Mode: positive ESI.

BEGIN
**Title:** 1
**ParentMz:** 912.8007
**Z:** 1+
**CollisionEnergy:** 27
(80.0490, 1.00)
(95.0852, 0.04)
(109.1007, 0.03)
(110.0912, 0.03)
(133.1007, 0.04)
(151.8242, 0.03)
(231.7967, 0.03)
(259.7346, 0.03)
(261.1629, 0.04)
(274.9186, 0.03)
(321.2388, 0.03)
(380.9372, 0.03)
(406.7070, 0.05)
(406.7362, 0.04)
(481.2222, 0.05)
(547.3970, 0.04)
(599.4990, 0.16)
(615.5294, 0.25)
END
Composition C58H106NO6+; not identified further. Class: Glycerolipids. Elutes at 15.1 min.
Annotated peaks: 615.5294 = C40H71O4+; 599.4990 = C39H67O4+; 95.0852 = C7H11+

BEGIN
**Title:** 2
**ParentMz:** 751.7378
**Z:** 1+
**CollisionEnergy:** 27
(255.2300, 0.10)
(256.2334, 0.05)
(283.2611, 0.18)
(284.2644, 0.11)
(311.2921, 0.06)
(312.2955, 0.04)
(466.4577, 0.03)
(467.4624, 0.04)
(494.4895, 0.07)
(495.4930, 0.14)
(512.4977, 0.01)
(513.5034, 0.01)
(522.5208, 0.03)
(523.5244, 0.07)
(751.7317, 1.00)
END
Unknown. Elutes at 15.2 min.

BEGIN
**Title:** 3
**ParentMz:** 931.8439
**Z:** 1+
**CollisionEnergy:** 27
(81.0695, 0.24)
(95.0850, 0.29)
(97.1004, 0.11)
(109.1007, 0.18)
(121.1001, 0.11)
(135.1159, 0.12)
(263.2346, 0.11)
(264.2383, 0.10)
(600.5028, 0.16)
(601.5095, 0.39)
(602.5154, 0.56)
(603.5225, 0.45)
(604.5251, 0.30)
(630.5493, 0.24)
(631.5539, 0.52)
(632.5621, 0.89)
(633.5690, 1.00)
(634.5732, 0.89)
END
Composition C58H111N2O6+; not identified further. This ion alone may not settle the call. Elutes at 15.2 min.
Annotated peaks: 634.5732 = C40H76NO4+; 633.5690 = C40H75NO4+•; 631.5539 = C40H73NO4+•; 604.5251 = C38H70NO4+; 603.5225 = C38H69NO4+•; 601.5095 = C34H69N2O6+; 263.2346 = C18H31O+; 135.1159 = C10H15+; 121.1001 = C9H13+; 109.1007 = C8H13+; 97.1004 = C7H13+; 95.0850 = C7H11+; 81.0695 = C6H9+

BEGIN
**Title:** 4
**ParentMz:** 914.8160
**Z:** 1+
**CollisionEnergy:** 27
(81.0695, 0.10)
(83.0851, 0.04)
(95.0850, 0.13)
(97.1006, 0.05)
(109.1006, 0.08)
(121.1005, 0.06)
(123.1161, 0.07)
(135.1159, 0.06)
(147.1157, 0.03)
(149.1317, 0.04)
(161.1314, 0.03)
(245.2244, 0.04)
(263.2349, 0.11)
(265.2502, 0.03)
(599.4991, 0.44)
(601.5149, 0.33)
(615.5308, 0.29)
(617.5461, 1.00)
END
[M+NH4]+ of TG 55:4, C58H104O6 (rule-based lipid annotation). Elutes at 15.2 min.
Annotated peaks: 617.5461 = C40H73O4+; 615.5308 = C40H71O4+; 601.5149 = C39H69O4+; 599.4991 = C39H67O4+; 263.2349 = C18H31O+; 245.2244 = C18H29+; 135.1159 = C10H15+; 123.1161 = C9H15+; 121.1005 = C9H13+; 109.1006 = C8H13+; 97.1006 = C7H13+; 95.0850 = C7H11+; 81.0695 = C6H9+

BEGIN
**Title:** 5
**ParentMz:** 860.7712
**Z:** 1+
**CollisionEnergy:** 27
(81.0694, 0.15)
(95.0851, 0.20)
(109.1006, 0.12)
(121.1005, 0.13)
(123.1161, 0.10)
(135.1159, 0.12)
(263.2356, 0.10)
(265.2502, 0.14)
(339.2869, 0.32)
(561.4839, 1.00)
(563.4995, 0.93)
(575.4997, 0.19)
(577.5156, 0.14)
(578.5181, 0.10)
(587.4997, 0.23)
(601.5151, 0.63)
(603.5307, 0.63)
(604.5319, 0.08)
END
Lipid: TG 51:3 (C54H98O6, [M+NH4]+). Elutes at 15.2 min.
Annotated peaks: 603.5307 = C39H71O4+; 601.5151 = C39H69O4+; 587.4997 = C38H67O4+; 577.5156 = C37H69O4+; 575.4997 = C37H67O4+; 563.4995 = C36H67O4+; 561.4839 = C36H65O4+; 339.2869 = C21H39O3+; 265.2502 = C18H33O+; 263.2356 = C18H31O+; 135.1159 = C10H15+; 123.1161 = C9H15+; 121.1005 = C9H13+; 109.1006 = C8H13+; 95.0851 = C7H11+; 81.0694 = C6H9+

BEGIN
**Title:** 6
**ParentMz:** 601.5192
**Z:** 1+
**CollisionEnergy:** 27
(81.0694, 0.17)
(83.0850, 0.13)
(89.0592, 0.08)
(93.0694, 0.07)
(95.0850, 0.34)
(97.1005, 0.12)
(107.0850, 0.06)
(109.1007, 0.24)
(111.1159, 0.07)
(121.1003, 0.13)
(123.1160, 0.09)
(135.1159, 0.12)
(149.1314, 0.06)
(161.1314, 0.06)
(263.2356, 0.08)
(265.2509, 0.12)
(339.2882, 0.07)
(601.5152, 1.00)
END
C39H69O4+; most likely C39H70O5 as [M+H-H2O]+. No structure assigned. Class: Glycerolipids. Elutes at 15.2 min.
Annotated peaks: 601.5152 = C39H69O4+ precursor; 339.2882 = C21H39O3+; 265.2509 = C18H33O+; 263.2356 = C18H31O+; 161.1314 = C12H17+; 149.1314 = C11H17+; 135.1159 = C10H15+; 123.1160 = C9H15+; 121.1003 = C9H13+; 111.1159 = C8H15+; 109.1007 = C8H13+; 107.0850 = C8H11+; 97.1005 = C7H13+; 95.0850 = C7H11+; 93.0694 = C7H9+; 83.0850 = C6H11+; 81.0694 = C6H9+

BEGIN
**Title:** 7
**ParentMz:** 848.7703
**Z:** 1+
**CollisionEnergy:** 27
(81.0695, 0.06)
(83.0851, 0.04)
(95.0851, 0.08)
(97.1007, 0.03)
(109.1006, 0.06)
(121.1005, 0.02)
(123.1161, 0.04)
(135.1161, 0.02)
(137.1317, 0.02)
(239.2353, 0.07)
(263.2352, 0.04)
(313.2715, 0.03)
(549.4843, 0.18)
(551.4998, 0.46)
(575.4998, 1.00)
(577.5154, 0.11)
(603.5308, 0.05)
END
Lipid: TG 50:2 (C53H98O6, [M+NH4]+). Elutes at 15.2 min.
Annotated peaks: 603.5308 = C39H71O4+; 577.5154 = C37H69O4+; 575.4998 = C37H67O4+; 551.4998 = C35H67O4+; 549.4843 = C35H65O4+; 263.2352 = C18H31O+; 239.2353 = C16H31O+; 123.1161 = C9H15+; 109.1006 = C8H13+; 95.0851 = C7H11+; 81.0695 = C6H9+

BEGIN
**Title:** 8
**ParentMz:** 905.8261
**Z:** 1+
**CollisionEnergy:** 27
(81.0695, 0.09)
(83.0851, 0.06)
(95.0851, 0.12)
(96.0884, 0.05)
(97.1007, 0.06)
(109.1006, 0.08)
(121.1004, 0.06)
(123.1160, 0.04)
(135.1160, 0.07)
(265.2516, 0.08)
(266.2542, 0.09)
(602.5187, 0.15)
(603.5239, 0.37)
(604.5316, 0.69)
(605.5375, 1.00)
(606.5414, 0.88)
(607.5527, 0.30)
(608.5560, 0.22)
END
Composition C56H109N2O6+; not identified further. This ion alone may not settle the call. Elutes at 15.2 min.
Annotated peaks: 608.5560 = C38H74NO4+; 606.5414 = C38H72NO4+; 605.5375 = C38H71NO4+•; 603.5239 = C34H71N2O6+; 265.2516 = C18H33O+; 135.1160 = C10H15+; 123.1160 = C9H15+; 121.1004 = C9H13+; 109.1006 = C8H13+; 97.1007 = C7H13+; 95.0851 = C7H11+; 83.0851 = C6H11+; 81.0695 = C6H9+

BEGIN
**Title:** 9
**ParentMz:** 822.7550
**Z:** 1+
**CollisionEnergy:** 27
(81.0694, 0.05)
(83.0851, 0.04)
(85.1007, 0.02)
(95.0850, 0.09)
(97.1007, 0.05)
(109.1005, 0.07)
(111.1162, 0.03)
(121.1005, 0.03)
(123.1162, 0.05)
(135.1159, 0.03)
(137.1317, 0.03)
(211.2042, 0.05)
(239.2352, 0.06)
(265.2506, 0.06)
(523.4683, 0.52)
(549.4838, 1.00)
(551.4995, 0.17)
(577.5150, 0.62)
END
Level 3: TG 48:1 | C51H96O6 | [M+NH4]+. Elutes at 15.2 min.
Annotated peaks: 577.5150 = C37H69O4+; 551.4995 = C35H67O4+; 549.4838 = C35H65O4+; 523.4683 = C33H63O4+; 265.2506 = C18H33O+; 239.2352 = C16H31O+; 211.2042 = C14H27O+; 123.1162 = C9H15+; 109.1005 = C8H13+; 97.1007 = C7H13+; 95.0850 = C7H11+; 81.0694 = C6H9+

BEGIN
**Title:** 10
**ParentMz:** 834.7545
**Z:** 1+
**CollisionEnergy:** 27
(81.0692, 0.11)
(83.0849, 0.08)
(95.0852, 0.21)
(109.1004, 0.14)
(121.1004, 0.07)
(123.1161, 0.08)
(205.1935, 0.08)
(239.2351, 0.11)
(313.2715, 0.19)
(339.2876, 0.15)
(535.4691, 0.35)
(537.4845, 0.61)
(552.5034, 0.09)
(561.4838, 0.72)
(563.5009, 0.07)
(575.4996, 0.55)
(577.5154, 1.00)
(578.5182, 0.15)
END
Lipid: TG 49:2 (C52H96O6, [M+NH4]+). Only the total of carbons and double bonds is known. Elutes at 15.2 min.
Annotated peaks: 577.5154 = C37H69O4+; 575.4996 = C37H67O4+; 563.5009 = C36H67O4+; 561.4838 = C36H65O4+; 537.4845 = C34H65O4+; 535.4691 = C34H63O4+; 339.2876 = C21H39O3+; 313.2715 = C19H37O3+; 239.2351 = C16H31O+; 205.1935 = C15H25+; 123.1161 = C9H15+; 121.1004 = C9H13+; 109.1004 = C8H13+; 95.0852 = C7H11+; 83.0849 = C6H11+; 81.0692 = C6H9+

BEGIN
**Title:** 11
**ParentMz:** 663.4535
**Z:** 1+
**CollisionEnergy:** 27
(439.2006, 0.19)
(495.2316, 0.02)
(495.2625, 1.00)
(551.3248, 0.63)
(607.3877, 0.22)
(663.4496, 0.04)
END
[M+H]+ of Tris(2,4-di-tert-butylphenyl)phosphate (C42H63O4P); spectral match. CC(C)(C)c1ccc(OP(=O)(Oc2ccc(C(C)(C)C)cc2C(C)(C)C)Oc2ccc(C(C)(C)C)cc2C(C)(C)C)c(C(C)(C)C)c1. Elutes at 15.2 min.
Annotated peaks: 663.4496 = C42H64O4P+ precursor; 607.3877 = C38H56O4P+ (C4H8 lost); 551.3248 = C34H48O4P+ (C8H16 lost); 495.2625 = C30H40O4P+ (C12H24 lost); 439.2006 = C26H32O4P+

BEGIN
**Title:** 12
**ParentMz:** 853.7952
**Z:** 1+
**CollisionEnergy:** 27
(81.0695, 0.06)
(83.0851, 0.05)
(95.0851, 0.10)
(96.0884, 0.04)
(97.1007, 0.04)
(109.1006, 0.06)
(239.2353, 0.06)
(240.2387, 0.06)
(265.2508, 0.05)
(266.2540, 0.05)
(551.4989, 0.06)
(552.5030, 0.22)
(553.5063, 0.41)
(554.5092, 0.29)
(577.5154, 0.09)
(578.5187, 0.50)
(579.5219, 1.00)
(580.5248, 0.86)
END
Composition C52H105N2O6+; not identified further. This ion alone may not settle the call. Elutes at 15.2 min.
Annotated peaks: 580.5248 = C36H70NO4+; 577.5154 = C32H69N2O6+; 554.5092 = C34H68NO4+; 551.4989 = C35H67O4+; 265.2508 = C18H33O+; 239.2353 = C16H31O+; 109.1006 = C8H13+; 97.1007 = C7H13+; 95.0851 = C7H11+; 83.0851 = C6H11+; 81.0695 = C6H9+

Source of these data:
Sample origin: Helicoverpa armigera
Mass spectrometer: Thermo Fusion Tribrid Orbitrap
This injection: treatment: artificial diet with rCanPI-7 protease inhibitor; time: late response (48 h); material: whole larvae; medium: artificial diet; method: positive mode; sample source: Late
Study: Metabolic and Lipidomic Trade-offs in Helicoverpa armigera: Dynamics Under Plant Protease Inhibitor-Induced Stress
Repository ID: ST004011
